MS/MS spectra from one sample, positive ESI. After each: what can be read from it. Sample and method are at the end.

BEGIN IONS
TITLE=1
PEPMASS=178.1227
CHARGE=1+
58.0656 186 C3H8N+
59.0691 7
59.0735 16
67.0546 13
71.0495 65 C4H7O+
72.0529 5
81.0701 37 C6H9+ loss of C5H7NO
91.0543 111 C7H7+ loss of C4H9NO
92.0576 8
119.0493 471 C8H7O+ loss of C3H9N
120.0526 42
123.1167 11
128.9508 17
133.0650 6
135.9455 7
141.1274 19
145.0285 7
146.9616 9
147.0442 8
178.1228 999 precursor
END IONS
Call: Ion formula C11H16NO+; adduct and structure open. Estimated probability 1.00. Retention 1.6 min.
Chance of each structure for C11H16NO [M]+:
- (3-formylphenyl)methyl-trimethylazanium, C[N+](C)(C)Cc1cccc(C=O)c1 34%
- (2-formylphenyl)methyl-trimethylazanium, C[N+](C)(C)Cc1ccccc1C=O 27%
- trimethyl(phenacyl)azanium, C[N+](C)(C)CC(=O)c1ccccc1 16%
- (4-formylphenyl)methyl-trimethylazanium, C[N+](C)(C)Cc1ccc(C=O)cc1 4%
- none of these 19%

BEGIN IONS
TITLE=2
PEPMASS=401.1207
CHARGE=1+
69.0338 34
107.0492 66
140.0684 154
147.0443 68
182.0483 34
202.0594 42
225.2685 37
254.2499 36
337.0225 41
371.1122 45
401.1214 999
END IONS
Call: Unassigned. Retention 1.6 min.

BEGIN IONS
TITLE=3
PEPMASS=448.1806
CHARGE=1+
57.0340 58 C3H5O+
69.0338 79 C4H5O+
71.0495 697 C4H7O+
72.0529 24
75.0443 25
81.0337 22
83.0494 40
85.0286 999 C4H5O2+
86.0318 39
97.0285 373 C5H5O2+
98.0318 29
99.0441 51 C5H7O2+
105.0336 757 C7H5O+
106.0368 50
107.0492 130 C7H7O+
109.0284 37
111.0443 65 C6H7O2+
123.0441 128 C7H7O2+
127.0390 225 C6H7O3+
129.0547 382 C6H9O3+
130.0585 21
145.0496 381 C6H9O4+
147.0652 72 C6H11O4+
153.0183 22
231.0653 23
249.0757 64
267.0862 310 C13H15O6+
268.0896 51
END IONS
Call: Ion C19H30NO11+, likely [M+NH4]+ of C19H26O11; structure open. Likely class: Organooxygen compounds. Estimated probability 0.98. Retention 1.7 min.

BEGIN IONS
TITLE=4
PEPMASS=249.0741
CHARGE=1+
53.0392 16
69.0339 98 C4H5O+
79.0545 33
81.0336 121 C5H5O+
85.0287 12
95.0494 54 C6H7O+
97.0285 115 C5H5O2+
99.0443 30
105.0336 999 C7H5O+
106.0369 102
107.0493 71 C7H7O+
109.0285 108 C6H5O2+
119.0493 12
123.0443 66 C7H7O2+
124.0869 15
125.0231 12
125.0901 10
126.0263 13
127.0392 80 C6H7O3+
147.0439 40
187.1329 12
191.0704 18
249.0745 152 precursor
END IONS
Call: Ion formula C13H13O5+; adduct and structure open. Estimated probability 1.00. Retention 1.7 min.
Chance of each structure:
- vacciniin, O=C(OCC1OC(O)C(O)C(O)C1O)c1ccccc1 as [M+H-2H2O]+ 9%
- O=C(OC1COC2C(O)C(O)OC12)c1ccccc1 as [M+H-H2O]+ 8%
- O=C(OC1C(O)C2COC(O2)C1O)c1ccccc1 as [M+H-H2O]+ 7%
- O=C(OC1COC2C(=O)COC12)c1ccccc1 as [M+H]+ 5%
- none of these 71%

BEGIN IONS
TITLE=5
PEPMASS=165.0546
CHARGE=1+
91.0543 34
119.0491 190 C8H7O+ loss of CH2O2
120.0525 18
120.0809 14
123.0441 12
124.0870 31
141.9783 11
147.0440 999
148.0473 119
165.0547 22 precursor
END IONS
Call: Ion formula C9H9O3+; adduct and structure open. Likely class: Cinnamic acids and derivatives. Estimated probability 1.00. Retention 1.8 min.

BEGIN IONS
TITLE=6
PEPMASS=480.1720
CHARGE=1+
69.0339 51 C4H5O+
71.0494 12
85.0285 39
97.0285 279 C5H5O2+
98.0319 18
105.0335 999 C7H5O+
106.0369 87
107.0492 37
115.0393 21
121.0284 12
123.0440 95 C7H7O2+
125.0233 262 C6H5O3+
126.0267 20
127.0388 25
143.0340 151 C6H7O4+
144.0373 11
145.0497 18
147.0445 20
173.0444 11
219.0652 96 C12H11O4+
220.0686 17
247.0603 54 C13H11O5+
265.0705 176
266.0739 29
267.0860 13
317.0841 62
409.1142 11
447.3470 16
END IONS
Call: Ion C19H30NO13+, likely [M+NH4]+ of C19H26O13; structure open. Estimated probability 0.94. Retention 1.8 min.

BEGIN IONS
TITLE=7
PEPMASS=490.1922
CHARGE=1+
57.0340 61 C3H5O+
69.0338 15
71.0495 584 C4H7O+
72.0529 25
75.0443 49 C3H7O2+
83.0493 149 C5H7O+
85.0286 999 C4H5O2+
86.0317 40
87.0440 20
97.0284 54 C5H5O2+
107.0491 51 C7H7O+
111.0441 74 C6H7O2+
127.0390 44 C6H7O3+
129.0546 547 C6H9O3+
130.0579 40
145.0494 28
147.0441 586
147.0643 136 C6H11O4+
148.0474 79
165.0547 336 C9H9O3+
166.0579 41
169.0498 18
231.1017 15
255.0857 14
275.0903 20
293.1003 36
309.0949 38
447.3463 39
END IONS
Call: Ion C21H32NO12+, likely [M+NH4]+ of C21H28O12; structure open. Estimated probability 0.99. Retention 1.8 min.

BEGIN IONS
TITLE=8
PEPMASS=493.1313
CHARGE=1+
69.0338 11
71.0495 66 C4H7O+
81.0337 17 C5H5O+
83.0493 8
85.0286 110 C4H5O2+
86.0317 9
97.0285 64 C5H5O2+
99.0439 11
105.0336 360 C7H5O+
107.0491 77 C7H7O+
111.0439 23 C6H7O2+
123.0441 60 C7H7O2+
125.0229 9
127.0388 40 C6H7O3+
129.0547 65 C6H9O3+
145.0497 8
147.0441 78
148.0480 20
165.0547 49 C9H9O3+
169.0474 9
183.0263 39 C6H8NaO5+
187.0364 23 C9H8NaO3+
265.0700 36
279.0491 27
329.0841 358 C12H18NaO9+
330.0886 47
347.0943 31 C12H20NaO10+
493.1316 999 precursor
END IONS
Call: Ion C21H26NaO12+, likely [M+Na]+ of C21H26O12; structure open. Estimated probability 0.94. Retention 1.9 min.

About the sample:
Organism: Mus musculus
MS platform: Q Exactive
Preparation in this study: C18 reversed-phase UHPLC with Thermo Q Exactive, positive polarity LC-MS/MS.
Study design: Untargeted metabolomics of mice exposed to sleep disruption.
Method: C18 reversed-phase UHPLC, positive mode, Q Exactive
Treatment: sleep disruption (group not specified)
Strain: C57BL/6N
Project: ONR MouseStudy
Repository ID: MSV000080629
